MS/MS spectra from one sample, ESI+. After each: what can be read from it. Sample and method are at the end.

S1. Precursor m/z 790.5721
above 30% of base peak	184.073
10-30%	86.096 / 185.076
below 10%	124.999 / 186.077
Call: Lipid: PC O-38:7 (C46H80NO7P, [M+H]+). Retention 785 s.
Peak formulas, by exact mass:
  m/z 86.096 C5H12N+
  m/z 124.999 C2H6O4P+
  m/z 184.073 C5H15NO4P+

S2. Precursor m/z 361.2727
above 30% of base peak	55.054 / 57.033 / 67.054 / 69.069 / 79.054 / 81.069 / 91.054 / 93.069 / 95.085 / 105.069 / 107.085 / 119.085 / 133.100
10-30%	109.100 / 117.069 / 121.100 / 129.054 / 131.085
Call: The ion is C23H37O3+. Retention 781 s.
Peak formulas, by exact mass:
  m/z 55.054 C4H7+
  m/z 57.033 C3H5O+
  m/z 67.054 C5H7+
  m/z 69.069 C5H9+
  m/z 79.054 C6H7+
  m/z 81.069 C6H9+
  m/z 91.054 C7H7+
  m/z 93.069 C7H9+
  m/z 95.085 C7H11+
  m/z 105.069 C8H9+
  m/z 107.085 C8H11+
  m/z 109.100 C8H13+
  m/z 117.069 C9H9+
  m/z 119.085 C9H11+
  m/z 121.100 C9H13+
  m/z 129.054 C6H9O3+
  m/z 131.085 C10H11+
  m/z 133.100 C10H13+

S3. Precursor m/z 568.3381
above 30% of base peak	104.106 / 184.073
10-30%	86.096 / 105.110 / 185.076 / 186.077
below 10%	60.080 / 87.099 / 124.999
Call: lysophosphatidylcholine; LPC 22:6; C30H50NO7P; [M+H]+. Retention 782 s.
Peak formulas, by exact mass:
  m/z 60.080 C3H10N+
  m/z 86.096 C5H12N+
  m/z 104.106 C5H14NO+
  m/z 124.999 C2H6O4P+
  m/z 184.073 C5H15NO4P+

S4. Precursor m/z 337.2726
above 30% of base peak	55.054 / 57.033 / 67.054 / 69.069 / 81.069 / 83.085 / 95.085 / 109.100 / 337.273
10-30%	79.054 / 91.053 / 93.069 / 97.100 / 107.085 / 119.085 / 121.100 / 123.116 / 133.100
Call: The ion is C21H37O3+. May be an in-source fragment. Retention 782 s.
Peak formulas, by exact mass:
  m/z 55.054 C4H7+
  m/z 57.033 C3H5O+
  m/z 67.054 C5H7+
  m/z 69.069 C5H9+
  m/z 79.054 C6H7+
  m/z 81.069 C6H9+
  m/z 83.085 C6H11+
  m/z 91.053 C7H7+
  m/z 93.069 C7H9+
  m/z 95.085 C7H11+
  m/z 97.100 C7H13+
  m/z 107.085 C8H11+
  m/z 109.100 C8H13+
  m/z 119.085 C9H11+
  m/z 121.100 C9H13+
  m/z 123.116 C9H15+
  m/z 133.100 C10H13+
  m/z 337.273 C21H37O3+ (precursor)

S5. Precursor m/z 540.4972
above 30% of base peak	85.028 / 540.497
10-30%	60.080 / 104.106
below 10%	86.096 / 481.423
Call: [M+H]+ of CAR 26:0, C33H65NO4 (rule-based lipid annotation). Retention 781 s.
Peak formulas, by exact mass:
  m/z 60.080 C3H10N+
  m/z 85.028 C4H5O2+
  m/z 86.096 C5H12N+
  m/z 104.106 C5H14NO+
  m/z 481.423 C30H57O4+ (C3H9N lost)
  m/z 540.497 C33H66NO4+ (precursor)

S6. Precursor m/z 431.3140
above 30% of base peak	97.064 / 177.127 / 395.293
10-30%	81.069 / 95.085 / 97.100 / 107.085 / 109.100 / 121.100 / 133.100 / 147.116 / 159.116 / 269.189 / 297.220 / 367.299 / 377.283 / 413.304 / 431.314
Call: CC(CCCC(C)C1CCC2C3C(O)CC4=CC(=O)CCC4(C)C3CCC12C)C(=O)O; C27H42O4, [M+H]+. No standard was run. Likely class: Steroids and steroid derivatives. Retention 782 s.
Ranked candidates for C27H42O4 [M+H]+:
  CC(CCCC(C)C1CCC2C3C(O)CC4=CC(=O)CCC4(C)C3CCC12C)C(=O)O (0.95)
  not listed (0.05)
Peak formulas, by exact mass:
  m/z 81.069 C6H9+
  m/z 95.085 C7H11+
  m/z 97.064 C6H9O+
  m/z 97.100 C7H13+
  m/z 107.085 C8H11+
  m/z 109.100 C8H13+
  m/z 121.100 C9H13+
  m/z 133.100 C10H13+
  m/z 147.116 C11H15+
  m/z 159.116 C12H15+
  m/z 177.127 C12H17O+
  m/z 297.220 C21H29O+ (C6H14O3 lost)
  m/z 431.314 C27H43O4+ (precursor)

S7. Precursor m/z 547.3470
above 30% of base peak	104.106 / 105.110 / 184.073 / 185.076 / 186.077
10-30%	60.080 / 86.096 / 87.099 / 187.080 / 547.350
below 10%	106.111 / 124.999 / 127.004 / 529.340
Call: C27H52N2O7P+ fits the precursor and fragments; [M+H]+ of C27H51N2O7P. Structure not assigned. Retention 785 s.
Peak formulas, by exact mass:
  m/z 60.080 C3H10N+
  m/z 86.096 C5H12N+
  m/z 104.106 C5H14NO+
  m/z 124.999 C2H6O4P+
  m/z 184.073 C5H15NO4P+
  m/z 186.077 C11H10N2O+•
  m/z 547.350 C27H52N2O7P+ (precursor)

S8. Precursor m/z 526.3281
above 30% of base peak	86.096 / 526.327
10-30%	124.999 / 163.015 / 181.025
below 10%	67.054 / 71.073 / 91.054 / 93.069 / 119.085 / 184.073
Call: The ion is C28H49NO6P+. Another ion of the same compound would help confirm this. Retention 785 s.
Peak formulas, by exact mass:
  m/z 67.054 C5H7+
  m/z 86.096 C5H12N+
  m/z 91.054 C7H7+
  m/z 93.069 C7H9+
  m/z 119.085 C9H11+
  m/z 124.999 C2H6O4P+
  m/z 163.015 C5H8O4P+
  m/z 181.025 C5H10O5P+
  m/z 184.073 C5H15NO4P+
  m/z 526.327 C28H49NO6P+ (precursor)

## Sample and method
Source: Homo sapiens
Acquired on: Orbitrap Fusion Lumos
Preparation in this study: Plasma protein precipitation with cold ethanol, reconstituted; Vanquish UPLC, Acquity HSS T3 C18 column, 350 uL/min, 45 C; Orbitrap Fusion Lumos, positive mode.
Group: suite 3 material C
Material: plasma (NIST RM 8231 suite)
Extract: cold ethanol protein precipitation
Method: C18 HSS T3, positive mode
Data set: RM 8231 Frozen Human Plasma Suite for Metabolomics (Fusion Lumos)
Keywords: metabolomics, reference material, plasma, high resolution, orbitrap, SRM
